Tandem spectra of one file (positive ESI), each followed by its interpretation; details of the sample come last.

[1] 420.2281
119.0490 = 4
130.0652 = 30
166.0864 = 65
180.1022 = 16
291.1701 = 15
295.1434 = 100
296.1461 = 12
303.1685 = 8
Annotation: Tentative composition C25H30N3O3+. Estimated probability 0.61. Observed at 288 s.
Fragment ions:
- 295.1434 = C18H19N2O2+
- 291.1701 = C16H23N2O3+
- 180.1022 = C10H14NO2+
- 166.0864 = C9H12NO2+
- 130.0652 = C9H8N+
- 119.0490 = C8H7O+

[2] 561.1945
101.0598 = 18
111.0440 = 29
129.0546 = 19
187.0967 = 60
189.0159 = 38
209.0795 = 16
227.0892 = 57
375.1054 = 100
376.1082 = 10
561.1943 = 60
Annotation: Likely formula C26H34O12 ([M+Na]+, ion C26H34NaO12+). Likely class: Carboxylic acids and derivatives. Estimated probability 0.97. Observed at 292 s.
Fragment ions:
- 561.1943 = precursor
- 375.1054 = C17H20NaO8+
- 227.0892 = C9H16NaO5+
- 209.0795 = C9H14NaO4+
- 189.0159 = C8H6NaO4+
- 187.0967 = C9H15O4+
- 129.0546 = C6H9O3+
- 111.0440 = C6H7O2+
- 101.0598 = C5H9O2+

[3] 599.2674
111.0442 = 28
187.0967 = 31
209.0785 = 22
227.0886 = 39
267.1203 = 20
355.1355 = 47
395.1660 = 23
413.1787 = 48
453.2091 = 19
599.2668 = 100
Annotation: Likely formula C27H44O13 ([M+Na]+, ion C27H44NaO13+). Likely class: Carboxylic acids and derivatives. Estimated probability 0.98. Observed at 299 s.
Fragment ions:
- 599.2668 = precursor
- 453.2091 = C21H34NaO9+
- 413.1787 = C18H30NaO9+
- 355.1355 = C15H24NaO8+
- 267.1203 = C12H20NaO5+
- 227.0886 = C9H16NaO5+
- 209.0785 = C9H14NaO4+
- 187.0967 = C9H15O4+
- 111.0442 = C6H7O2+
